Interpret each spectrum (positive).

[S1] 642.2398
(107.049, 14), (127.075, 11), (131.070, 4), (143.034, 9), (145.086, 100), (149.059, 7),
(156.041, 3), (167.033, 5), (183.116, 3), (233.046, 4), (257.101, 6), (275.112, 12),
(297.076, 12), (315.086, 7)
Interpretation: Main product ions: 297.076 C17H13O5+, 145.086 C7H13O3+, 107.049 C7H7O+. C29H40NO15+; most likely C29H36O15 as [M+NH4]+. No structure assigned. Estimated probability 0.95. Observed at 5.5 min.

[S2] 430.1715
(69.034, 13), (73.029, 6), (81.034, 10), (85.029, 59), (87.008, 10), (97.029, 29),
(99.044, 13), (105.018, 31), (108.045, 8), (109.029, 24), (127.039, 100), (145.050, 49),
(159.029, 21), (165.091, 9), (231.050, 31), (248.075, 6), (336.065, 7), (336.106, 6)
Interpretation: Fragment formulas: 127.039 C6H7O3+, 85.029 C4H5O2+. C19H28NO10+; most likely C19H24O10 as [M+NH4]+. No structure assigned. Estimated probability 0.97. Observed at 5.5 min.
Ranked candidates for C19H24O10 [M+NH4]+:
C=CCc1ccc(OC2OC(COC(=O)CC(=O)O)C(O)C(O)C2O)c(OC)c1, p=26%
something else, p=74%

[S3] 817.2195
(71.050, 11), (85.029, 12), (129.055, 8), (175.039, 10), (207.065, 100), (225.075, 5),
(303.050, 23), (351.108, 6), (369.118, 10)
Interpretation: Assigned ions: 303.050 C15H11O7+, 207.065 C11H11O4+. The ion is C38H41O20+. Estimated probability 1.00. Observed at 5.3 min.

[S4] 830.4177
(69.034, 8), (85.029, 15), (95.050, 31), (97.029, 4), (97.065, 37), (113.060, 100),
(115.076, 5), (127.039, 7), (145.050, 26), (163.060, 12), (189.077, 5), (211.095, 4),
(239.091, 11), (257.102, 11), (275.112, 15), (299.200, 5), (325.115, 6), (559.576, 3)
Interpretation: Fragment formulas: 163.060 C6H11O5+, 145.050 C6H9O4+, 113.060 C6H9O2+, 97.065 C6H9O+, 95.050 C6H7O+, 85.029 C4H5O2+. C40H64NO17+; most likely C40H60O17 as [M+NH4]+. No structure assigned. Likely class: Steroids and steroid derivatives. Estimated probability 0.99. Observed at 5.8 min.

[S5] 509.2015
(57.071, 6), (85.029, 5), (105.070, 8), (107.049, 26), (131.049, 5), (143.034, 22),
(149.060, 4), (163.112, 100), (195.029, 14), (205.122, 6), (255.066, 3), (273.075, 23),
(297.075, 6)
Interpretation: C25H33O11+; most likely C25H32O11 as [M+H]+. No structure assigned. Estimated probability 0.93. Observed at 5.9 min.

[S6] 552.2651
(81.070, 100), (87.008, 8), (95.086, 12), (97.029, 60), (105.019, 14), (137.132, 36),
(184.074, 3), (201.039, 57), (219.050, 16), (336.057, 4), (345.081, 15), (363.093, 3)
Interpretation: Fragment formulas: 201.039 C8H9O6+, 137.132 C10H17+, 97.029 C5H5O2+, 81.070 C6H9+. C24H42NO13+; most likely C24H38O13 as [M+NH4]+. No structure assigned. Likely class: Fatty Acyls. Estimated probability 0.99. Observed at 5.6 min.

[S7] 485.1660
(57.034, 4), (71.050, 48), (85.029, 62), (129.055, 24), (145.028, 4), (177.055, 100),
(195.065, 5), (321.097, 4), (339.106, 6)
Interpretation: Peaks explained: 177.055 C10H9O3+, 129.055 C6H9O3+, 85.029 C4H5O2+, 71.050 C4H7O+. The ion is C22H29O12+. Estimated probability 0.99. Observed at 5.3 min.

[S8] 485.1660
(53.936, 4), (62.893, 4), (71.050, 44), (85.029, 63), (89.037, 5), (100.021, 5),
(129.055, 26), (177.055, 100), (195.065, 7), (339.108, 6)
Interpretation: Fragments: 177.055 C10H9O3+, 85.029 C4H5O2+, 71.050 C4H7O+. The ion is C22H29O12+. Estimated probability 0.99. Observed at 5.6 min.

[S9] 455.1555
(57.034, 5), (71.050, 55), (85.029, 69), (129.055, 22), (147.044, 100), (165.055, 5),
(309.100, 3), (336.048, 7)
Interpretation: Fragments: 147.044 C9H7O2+, 129.055 C6H9O3+, 85.029 C4H5O2+, 71.050 C4H7O+. The ion is C21H27O11+. Estimated probability 0.91. Observed at 5.3 min.
Ranked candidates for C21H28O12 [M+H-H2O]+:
CC1OC(OCC2OC(OC(=O)C=Cc3ccc(O)cc3)C(O)C(O)C2O)C(O)C(O)C1O, p=13%
something else, p=87%

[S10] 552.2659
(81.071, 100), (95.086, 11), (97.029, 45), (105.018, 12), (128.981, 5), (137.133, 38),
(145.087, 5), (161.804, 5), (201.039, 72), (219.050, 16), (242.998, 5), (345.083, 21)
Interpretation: Peaks explained: 201.039 C8H9O6+, 81.071 C6H9+. C24H42NO13+; most likely C24H38O13 as [M+NH4]+. No structure assigned. Estimated probability 0.99. Observed at 5.6 min.

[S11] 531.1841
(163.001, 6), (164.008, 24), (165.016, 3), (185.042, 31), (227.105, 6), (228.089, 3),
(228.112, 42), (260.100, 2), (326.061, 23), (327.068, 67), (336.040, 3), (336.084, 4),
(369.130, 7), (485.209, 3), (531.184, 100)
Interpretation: Main product ions: 327.068 C12H16NaO9+, 227.105 C13H16NaO2+, 185.042 C6H10NaO5+, 165.016 C6H6NaO4+, 163.001 C6H4NaO4+. C25H32NaO11+; most likely C25H32O11 as [M+Na]+. No structure assigned. Estimated probability 0.95. Observed at 5.9 min.

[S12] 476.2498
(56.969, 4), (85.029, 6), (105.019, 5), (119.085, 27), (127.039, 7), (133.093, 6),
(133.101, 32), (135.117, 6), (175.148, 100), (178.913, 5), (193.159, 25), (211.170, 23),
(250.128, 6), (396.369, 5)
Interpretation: Main product ions: 175.148 C13H19+, 133.101 C10H13+. C22H38NO10+; most likely C22H34O10 as [M+NH4]+. No structure assigned. Estimated probability 0.93. Observed at 5.3 min.
Ranked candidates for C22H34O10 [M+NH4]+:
CC1=CC(=O)CC(C)(C)C1CCC(C)OC1OC(COC(=O)CC(=O)O)C(O)C(O)C1O, p=38%
CC(=O)CCC1=C(C)CC(OC2OC(COC(=O)CC(=O)O)C(O)C(O)C2O)CC1(C)C (in silico), p=4%
something else, p=58%

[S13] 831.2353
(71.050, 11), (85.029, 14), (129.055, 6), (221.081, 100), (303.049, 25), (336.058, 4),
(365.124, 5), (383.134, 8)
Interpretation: Fragment formulas: 221.081 C12H13O4+, 85.029 C4H5O2+, 71.050 C4H7O+. The ion is C39H43O20+. Likely class: Flavonoids. Estimated probability 0.99. Observed at 5.8 min.

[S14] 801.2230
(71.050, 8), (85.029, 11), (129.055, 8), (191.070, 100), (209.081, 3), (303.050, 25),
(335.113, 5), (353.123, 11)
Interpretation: Assigned ions: 303.050 C15H11O7+, 191.070 C11H11O3+. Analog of Variabiloside E (CC1OC(OCC2OC(Oc3c(-c4ccc(O)c(O)c4)oc4cc(O)cc(O)c4c3=O)C(O)C(O)C2OC(=O)C=Cc2ccc(O)cc2)C(O)C(O)C1O); mass difference +44.0262, +C2H4O. (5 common, 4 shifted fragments) So [M+H]+ of C38H40O19. The link is tentative. Observed at 5.7 min.

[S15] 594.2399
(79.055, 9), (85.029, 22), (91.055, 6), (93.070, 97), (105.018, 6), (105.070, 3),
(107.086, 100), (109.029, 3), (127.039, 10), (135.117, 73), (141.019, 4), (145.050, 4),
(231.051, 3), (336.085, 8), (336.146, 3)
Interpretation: Best ion formula, uncertain: C25H40NO15+. Another ion of the same compound would help confirm this. Estimated probability 0.62. Observed at 5.4 min.

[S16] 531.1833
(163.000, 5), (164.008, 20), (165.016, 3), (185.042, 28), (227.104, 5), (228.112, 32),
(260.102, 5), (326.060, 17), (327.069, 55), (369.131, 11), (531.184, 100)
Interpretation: Fragments: 327.069 C12H16NaO9+, 185.042 C6H10NaO5+. C25H32NaO11+; most likely C25H32O11 as [M+Na]+. No structure assigned. Estimated probability 0.96. Observed at 6.0 min.

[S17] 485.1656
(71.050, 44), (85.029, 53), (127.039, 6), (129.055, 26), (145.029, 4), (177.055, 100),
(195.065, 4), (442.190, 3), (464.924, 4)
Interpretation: Peaks explained: 177.055 C10H9O3+, 129.055 C6H9O3+, 85.029 C4H5O2+, 71.050 C4H7O+. The ion is C22H29O12+. Estimated probability 0.99. Observed at 5.3 min.

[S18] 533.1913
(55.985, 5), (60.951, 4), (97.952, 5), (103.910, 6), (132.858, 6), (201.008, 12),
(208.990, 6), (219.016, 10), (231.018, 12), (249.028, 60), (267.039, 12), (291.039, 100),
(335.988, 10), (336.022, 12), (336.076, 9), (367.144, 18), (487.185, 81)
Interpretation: Not annotated. Observed at 5.4 min.

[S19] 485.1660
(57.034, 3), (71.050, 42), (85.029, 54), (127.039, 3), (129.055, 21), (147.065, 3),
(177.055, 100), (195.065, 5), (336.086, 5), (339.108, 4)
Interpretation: Fragments: 177.055 C10H9O3+, 85.029 C4H5O2+. The ion is C22H29O12+. Estimated probability 0.99. Observed at 5.5 min.

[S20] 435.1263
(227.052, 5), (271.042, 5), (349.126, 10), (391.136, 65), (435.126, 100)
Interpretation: Fragment formulas: 391.136 C18H24NaO8+, 349.126 C16H22NaO7+. C19H24NaO10+; most likely C19H24O10 as [M+Na]+. No structure assigned. Estimated probability 0.98. Observed at 5.5 min.
Ranked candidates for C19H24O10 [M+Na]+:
C=CCc1ccc(OC2OC(COC(=O)CC(=O)O)C(O)C(O)C2O)c(OC)c1, p=45%
something else, p=55%

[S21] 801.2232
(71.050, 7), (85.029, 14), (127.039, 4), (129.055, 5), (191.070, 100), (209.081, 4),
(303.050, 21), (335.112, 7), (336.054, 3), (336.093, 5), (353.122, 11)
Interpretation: Main product ions: 303.050 C15H11O7+, 209.081 C11H13O4+, 191.070 C11H11O3+, 129.055 C6H9O3+, 127.039 C6H7O3+, 85.029 C4H5O2+. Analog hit: Variabiloside E | CC1OC(OCC2OC(Oc3c(-c4ccc(O)c(O)c4)oc4cc(O)cc(O)c4c3=O)C(O)C(O)C2OC(=O)C=Cc2ccc(O)cc2)C(O)C(O)C1O | [M+H]+ | delta +44.0262 | +C2H4O. 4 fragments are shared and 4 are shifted. That gives C38H40O19 ([M+H]+). The link is tentative. Observed at 5.7 min.

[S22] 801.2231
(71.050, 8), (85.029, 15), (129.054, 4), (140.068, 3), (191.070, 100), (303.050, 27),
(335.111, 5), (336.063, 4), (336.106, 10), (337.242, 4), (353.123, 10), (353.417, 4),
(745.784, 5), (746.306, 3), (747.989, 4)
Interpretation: Main product ions: 353.123 C17H21O8+, 303.050 C15H11O7+, 191.070 C11H11O3+, 85.029 C4H5O2+. C38H41O19+; most likely C38H40O19 as [M+H]+. No structure assigned. Likely class: Flavonoids. Estimated probability 0.98. Observed at 5.7 min.

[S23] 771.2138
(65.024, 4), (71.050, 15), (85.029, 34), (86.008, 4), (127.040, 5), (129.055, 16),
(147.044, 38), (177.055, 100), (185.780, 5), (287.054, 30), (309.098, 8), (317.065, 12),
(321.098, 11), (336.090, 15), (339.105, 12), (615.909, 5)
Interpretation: Peaks explained: 177.055 C10H9O3+, 147.044 C9H7O2+, 129.055 C6H9O3+, 85.029 C4H5O2+. The ion is C37H39O18+. Likely class: Flavonoids. Estimated probability 1.00. Observed at 5.5 min.

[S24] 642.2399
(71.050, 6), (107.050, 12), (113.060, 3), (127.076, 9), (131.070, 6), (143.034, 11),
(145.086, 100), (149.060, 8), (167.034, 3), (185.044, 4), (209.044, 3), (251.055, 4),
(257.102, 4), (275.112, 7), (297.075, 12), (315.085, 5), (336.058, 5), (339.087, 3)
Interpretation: Fragments: 275.112 C12H19O7+, 149.060 C9H9O2+, 145.086 C7H13O3+, 143.034 C6H7O4+, 127.076 C7H11O2+, 107.050 C7H7O+. C29H40NO15+; most likely C29H36O15 as [M+NH4]+. No structure assigned. Estimated probability 0.95. Observed at 5.5 min.

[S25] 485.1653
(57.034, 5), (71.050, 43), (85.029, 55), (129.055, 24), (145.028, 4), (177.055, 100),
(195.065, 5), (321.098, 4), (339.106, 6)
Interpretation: Main product ions: 177.055 C10H9O3+, 129.055 C6H9O3+, 85.029 C4H5O2+, 71.050 C4H7O+. The ion is C22H29O12+. Estimated probability 0.99. Observed at 5.3 min.

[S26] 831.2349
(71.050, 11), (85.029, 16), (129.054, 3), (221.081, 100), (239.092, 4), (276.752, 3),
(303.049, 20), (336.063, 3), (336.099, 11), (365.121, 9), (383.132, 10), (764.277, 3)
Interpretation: Peaks explained: 221.081 C12H13O4+, 85.029 C4H5O2+. C39H43O20+; most likely C39H42O20 as [M+H]+. No structure assigned. Likely class: Flavonoids. Estimated probability 0.99. Observed at 5.8 min.
Ranked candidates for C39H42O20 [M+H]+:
COc1cc(C=CC(=O)OC2C(Oc3c(-c4ccc(O)c(O)c4)oc4cc(O)cc(O)c4c3=O)OC(COC3OC(C)C(O)C(O)C3O)C(O)C2O)cc(OC)c1OC (in silico), p=7%
COc1cc(C=CC(=O)OCC2OC(Oc3c(-c4ccc(O)c(O)c4)oc4cc(O)cc(O)c4c3=O)C(OC3OC(C)C(O)C(O)C3O)C(O)C2O)cc(OC)c1OC (in silico), p=6%
something else, p=87%

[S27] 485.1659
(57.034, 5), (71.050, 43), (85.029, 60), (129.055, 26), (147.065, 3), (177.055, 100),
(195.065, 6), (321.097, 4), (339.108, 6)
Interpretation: Fragments: 177.055 C10H9O3+, 85.029 C4H5O2+, 71.050 C4H7O+. The ion is C22H29O12+. Estimated probability 0.99. Observed at 5.6 min.

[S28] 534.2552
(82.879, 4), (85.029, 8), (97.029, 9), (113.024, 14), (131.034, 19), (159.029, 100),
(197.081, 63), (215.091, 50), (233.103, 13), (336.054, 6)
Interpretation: Assigned ions: 233.103 C10H17O6+, 215.091 C10H15O5+, 197.081 C10H13O4+, 159.029 C6H7O5+, 131.034 C5H7O4+, 113.024 C5H5O3+. C24H40NO12+; most likely C24H36O12 as [M+NH4]+. No structure assigned. Estimated probability 0.91. Observed at 5.6 min.

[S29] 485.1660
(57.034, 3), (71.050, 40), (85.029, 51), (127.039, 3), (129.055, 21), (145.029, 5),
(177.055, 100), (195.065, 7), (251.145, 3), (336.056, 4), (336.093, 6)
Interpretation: Fragment formulas: 177.055 C10H9O3+, 85.029 C4H5O2+. The ion is C22H29O12+. Estimated probability 1.00. Observed at 5.4 min.

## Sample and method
Organism or sample type: Echeveria pulvinata var. leucotricha
MS platform: Orbitrap Fusion
Study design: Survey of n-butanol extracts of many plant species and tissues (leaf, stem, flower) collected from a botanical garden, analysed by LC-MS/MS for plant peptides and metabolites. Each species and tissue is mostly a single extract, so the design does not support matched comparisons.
Setting: botanical garden, adult live plants
Material: leaf
Project: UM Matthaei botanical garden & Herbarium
Tags: Plant peptides
Accession: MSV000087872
